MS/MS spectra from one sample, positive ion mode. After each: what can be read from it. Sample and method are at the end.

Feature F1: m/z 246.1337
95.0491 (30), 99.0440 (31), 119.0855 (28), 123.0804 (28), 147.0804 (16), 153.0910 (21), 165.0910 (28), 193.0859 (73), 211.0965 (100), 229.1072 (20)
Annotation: Ion C11H20NO5+, likely [M+NH4]+ of C11H16O5; structure open. (p = 1.00). It comes off at 3.3 min.
Annotated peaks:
  229.1072 = C11H17O5+
  211.0965 = C11H15O4+
  193.0859 = C11H13O3+
  147.0804 = C10H11O+
  119.0855 = C9H11+
  99.0440 = C5H7O2+
  95.0491 = C6H7O+

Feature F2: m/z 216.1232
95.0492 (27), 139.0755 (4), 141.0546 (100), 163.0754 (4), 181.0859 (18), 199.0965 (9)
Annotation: Ion C10H18NO4+, likely [M+NH4]+ of C10H14O4; structure open. (p = 0.95). It comes off at 3.3 min.
Annotated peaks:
  199.0965 = C10H15O4+
  181.0859 = C10H13O3+
  163.0754 = C10H11O2+
  141.0546 = C7H9O3+
  95.0492 = C6H7O+

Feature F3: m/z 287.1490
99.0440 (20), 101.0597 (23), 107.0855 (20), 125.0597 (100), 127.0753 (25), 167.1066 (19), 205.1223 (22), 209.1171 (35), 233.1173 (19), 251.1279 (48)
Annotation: The ion is C14H23O6+. (p = 1.00). It comes off at 3.4 min.
Annotated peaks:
  251.1279 = C14H19O4+
  233.1173 = C14H17O3+
  209.1171 = C12H17O3+
  205.1223 = C13H17O2+
  107.0855 = C8H11+
  101.0597 = C5H9O2+
  99.0440 = C5H7O2+

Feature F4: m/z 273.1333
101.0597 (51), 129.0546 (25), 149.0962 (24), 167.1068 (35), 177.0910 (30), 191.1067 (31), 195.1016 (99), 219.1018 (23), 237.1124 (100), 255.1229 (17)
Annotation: The ion is C13H21O6+. (p = 1.00). It comes off at 3.4 min.
Annotated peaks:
  255.1229 = C13H19O5+
  237.1124 = C13H17O4+
  219.1018 = C13H15O3+
  195.1016 = C11H15O3+
  191.1067 = C12H15O2+
  177.0910 = C11H13O2+
  129.0546 = C6H9O3+
  101.0597 = C5H9O2+

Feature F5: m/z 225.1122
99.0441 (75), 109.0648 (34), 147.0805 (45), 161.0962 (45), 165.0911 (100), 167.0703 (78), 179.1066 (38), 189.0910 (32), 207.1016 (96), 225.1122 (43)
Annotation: The ion is C12H17O4+. (p = 1.00). It comes off at 3.4 min.
Annotated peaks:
  225.1122 = C12H17O4+ (precursor)
  207.1016 = C12H15O3+
  189.0910 = C12H13O2+
  179.1066 = C11H15O2+
  167.0703 = C9H11O3+
  161.0962 = C11H13O+
  147.0805 = C10H11O+
  109.0648 = C7H9O+
  99.0441 = C5H7O2+

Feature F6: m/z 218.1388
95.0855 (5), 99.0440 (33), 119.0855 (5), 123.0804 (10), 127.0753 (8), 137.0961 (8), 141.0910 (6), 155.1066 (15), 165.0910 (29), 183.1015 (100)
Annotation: Ion C10H20NO4+, likely [M+NH4]+ of C10H16O4; structure open. (p = 0.99). It comes off at 3.4 min.
Annotated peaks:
  183.1015 = C10H15O3+
  155.1066 = C9H15O2+
  141.0910 = C8H13O2+
  119.0855 = C9H11+
  99.0440 = C5H7O2+
  95.0855 = C7H11+
Possible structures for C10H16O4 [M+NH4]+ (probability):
  6,9-dioxo-decanoic acid, CC(=O)CCC(=O)CCCCC(=O)O (0.22)
  not listed (0.78)

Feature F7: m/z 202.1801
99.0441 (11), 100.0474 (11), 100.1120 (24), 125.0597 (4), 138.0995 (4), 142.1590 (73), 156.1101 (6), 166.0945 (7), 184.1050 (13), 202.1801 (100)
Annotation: Ion C11H24NO2+, likely [M+H]+ of C11H23NO2; structure open. (p = 0.96). It comes off at 3.3 min.
Annotated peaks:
  202.1801 = C11H24NO2+ (precursor)
  142.1590 = C9H20N+
  100.1120 = C6H14N+
  99.0441 = C5H7O2+

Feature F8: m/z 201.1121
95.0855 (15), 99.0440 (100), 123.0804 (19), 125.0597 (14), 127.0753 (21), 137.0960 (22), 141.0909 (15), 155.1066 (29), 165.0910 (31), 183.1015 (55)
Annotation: The ion is C10H17O4+. (p = 1.00). It comes off at 3.4 min.
Annotated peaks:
  183.1015 = C10H15O3+
  155.1066 = C9H15O2+
  141.0909 = C8H13O2+
  99.0440 = C5H7O2+
  95.0855 = C7H11+

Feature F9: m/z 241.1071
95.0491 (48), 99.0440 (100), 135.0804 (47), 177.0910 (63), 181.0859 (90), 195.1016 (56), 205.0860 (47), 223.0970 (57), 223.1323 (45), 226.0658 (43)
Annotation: Ion C12H17O5+, likely [M+H]+ of C12H16O5; structure open. (p = 0.71). It comes off at 3.4 min.
Annotated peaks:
  223.0970 = C12H15O4+
  205.0860 = C12H13O3+
  195.1016 = C11H15O3+
  181.0859 = C10H13O3+
  177.0910 = C11H13O2+
  99.0440 = C5H7O2+
  95.0491 = C6H7O+
Possible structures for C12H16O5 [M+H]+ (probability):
  3-methyl-5-carboxypropyl-2-furanpropanoic acid, Cc1cc(CCCC(=O)O)oc1CCC(=O)O (0.06)
  3,4-dimethyl-5-carboxyethyl-2-furanpropanoic acid, Cc1c(CCC(=O)O)oc(CCC(=O)O)c1C (0.05)
  Penicyclone A, CC1=CC(=O)C2(CCC(C)C(=O)O2)C(O)C1O (0.03)
  not listed (0.86)

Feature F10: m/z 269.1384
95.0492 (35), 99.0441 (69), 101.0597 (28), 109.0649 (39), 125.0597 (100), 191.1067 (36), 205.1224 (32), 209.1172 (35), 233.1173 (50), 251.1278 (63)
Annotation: The ion is C14H21O5+. (p = 1.00). It comes off at 3.4 min.
Annotated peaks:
  251.1278 = C14H19O4+
  233.1173 = C14H17O3+
  209.1172 = C12H17O3+
  205.1224 = C13H17O2+
  191.1067 = C12H15O2+
  109.0649 = C7H9O+
  101.0597 = C5H9O2+
  99.0441 = C5H7O2+
  95.0492 = C6H7O+

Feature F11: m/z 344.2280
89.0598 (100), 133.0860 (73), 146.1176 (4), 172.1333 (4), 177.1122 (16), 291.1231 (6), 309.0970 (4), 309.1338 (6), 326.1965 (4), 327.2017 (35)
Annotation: heptaethylene glycol, OCCOCCOCCOCCOCCOCCOCCO; C14H30O8, [M+NH4]+. No standard was run. Class: Organooxygen compounds. (p = 0.93). It comes off at 3.4 min.
Annotated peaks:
  327.2017 = C14H31O8+
  177.1122 = C8H17O4+ from *CCOCCOCCOCCO
  172.1333 = C9H18NO2+
  89.0598 = C4H9O2+ from *CCOCCO
Possible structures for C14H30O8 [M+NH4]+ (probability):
  heptaethylene glycol, OCCOCCOCCOCCOCCOCCOCCO (0.93)
  not listed (0.07)

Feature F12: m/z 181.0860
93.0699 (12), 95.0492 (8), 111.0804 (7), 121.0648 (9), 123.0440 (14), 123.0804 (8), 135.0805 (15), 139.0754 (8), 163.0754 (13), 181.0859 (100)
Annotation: The ion is C10H13O3+. (p = 1.00). It comes off at 3.3 min.
Annotated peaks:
  181.0859 = C10H13O3+ (precursor)
  163.0754 = C10H11O2+
  123.0440 = C7H7O2+
  111.0804 = C7H11O+
  95.0492 = C6H7O+
  93.0699 = C7H9+

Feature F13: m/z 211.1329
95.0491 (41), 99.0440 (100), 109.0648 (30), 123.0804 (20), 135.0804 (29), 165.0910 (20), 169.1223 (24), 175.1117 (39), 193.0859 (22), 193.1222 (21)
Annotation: The ion is C12H19O3+. (p = 1.00). It comes off at 3.4 min.
Annotated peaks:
  193.1222 = C12H17O2+
  175.1117 = C12H15O+
  169.1223 = C10H17O2+
  109.0648 = C7H9O+
  99.0440 = C5H7O2+
  95.0491 = C6H7O+

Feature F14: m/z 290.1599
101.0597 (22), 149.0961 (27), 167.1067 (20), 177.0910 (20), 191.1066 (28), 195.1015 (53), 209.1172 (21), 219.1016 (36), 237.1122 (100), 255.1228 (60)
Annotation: Ion C13H24NO6+, likely [M+NH4]+ of C13H20O6; structure open. (p = 0.99). It comes off at 3.4 min.
Annotated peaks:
  255.1228 = C13H19O5+
  237.1122 = C13H17O4+
  219.1016 = C13H15O3+
  209.1172 = C12H17O3+
  195.1015 = C11H15O3+
  191.1066 = C12H15O2+
  177.0910 = C11H13O2+
  101.0597 = C5H9O2+

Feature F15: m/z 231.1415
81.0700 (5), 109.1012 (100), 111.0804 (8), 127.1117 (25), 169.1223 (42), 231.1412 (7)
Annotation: The ion is C12H23O2S+. (p = 0.99). It comes off at 3.4 min.
Annotated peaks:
  231.1412 = C12H23O2S+ (precursor)
  169.1223 = C10H17O2+
  127.1117 = C8H15O+
  111.0804 = C7H11O+
  109.1012 = C8H13+
  81.0700 = C6H9+

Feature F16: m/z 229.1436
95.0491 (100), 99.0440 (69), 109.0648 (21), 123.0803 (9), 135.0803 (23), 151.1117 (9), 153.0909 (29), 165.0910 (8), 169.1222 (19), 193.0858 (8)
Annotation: Ion C12H21O4+, likely [M+H]+ of C12H20O4; structure open. (p = 0.93). It comes off at 3.4 min.
Annotated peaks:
  169.1222 = C10H17O2+
  151.1117 = C10H15O+
  109.0648 = C7H9O+
  99.0440 = C5H7O2+
  95.0491 = C6H7O+

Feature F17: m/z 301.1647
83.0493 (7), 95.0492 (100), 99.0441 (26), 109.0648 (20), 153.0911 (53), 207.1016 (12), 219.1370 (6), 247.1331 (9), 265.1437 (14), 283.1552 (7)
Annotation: The ion is C15H25O6+. (p = 0.98). It comes off at 3.4 min.
Annotated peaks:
  283.1552 = C15H23O5+
  265.1437 = C15H21O4+
  247.1331 = C15H19O3+
  207.1016 = C12H15O3+
  109.0648 = C7H9O+
  99.0441 = C5H7O2+
  95.0492 = C6H7O+
  83.0493 = C5H7O+

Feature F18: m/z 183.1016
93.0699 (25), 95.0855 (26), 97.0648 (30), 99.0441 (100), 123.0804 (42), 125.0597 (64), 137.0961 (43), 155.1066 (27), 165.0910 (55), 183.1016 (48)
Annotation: The ion is C10H15O3+. (p = 1.00). It comes off at 3.3 min.
Annotated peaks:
  183.1016 = C10H15O3+ (precursor)
  155.1066 = C9H15O2+
  99.0441 = C5H7O2+
  97.0648 = C6H9O+
  95.0855 = C7H11+
  93.0699 = C7H9+

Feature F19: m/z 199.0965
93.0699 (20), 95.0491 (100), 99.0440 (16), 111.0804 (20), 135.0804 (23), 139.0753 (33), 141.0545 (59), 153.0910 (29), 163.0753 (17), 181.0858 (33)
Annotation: The ion is C10H15O4+. (p = 1.00). It comes off at 3.4 min.
Annotated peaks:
  181.0858 = C10H13O3+
  163.0753 = C10H11O2+
  141.0545 = C7H9O3+
  111.0804 = C7H11O+
  99.0440 = C5H7O2+
  95.0491 = C6H7O+
  93.0699 = C7H9+

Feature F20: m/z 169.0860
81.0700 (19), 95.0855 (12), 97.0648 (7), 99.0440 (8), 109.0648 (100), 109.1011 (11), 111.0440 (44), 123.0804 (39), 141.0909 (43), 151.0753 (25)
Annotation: The ion is C9H13O3+. (p = 1.00). It comes off at 3.4 min.
Annotated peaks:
  151.0753 = C9H11O2+
  141.0909 = C8H13O2+
  111.0440 = C6H7O2+
  109.0648 = C7H9O+
  99.0440 = C5H7O2+
  97.0648 = C6H9O+
  95.0855 = C7H11+
  81.0700 = C6H9+

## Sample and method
Source given for the study: environmental samples
Mass spectrometer: Q Exactive
Study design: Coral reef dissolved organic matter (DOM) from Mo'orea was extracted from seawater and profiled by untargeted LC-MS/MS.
Setting: coral reef, Mo'orea
Method: Q Exactive LC-MS/MS, PPL extract
Material: seawater DOM (PPL extract)
Dataset: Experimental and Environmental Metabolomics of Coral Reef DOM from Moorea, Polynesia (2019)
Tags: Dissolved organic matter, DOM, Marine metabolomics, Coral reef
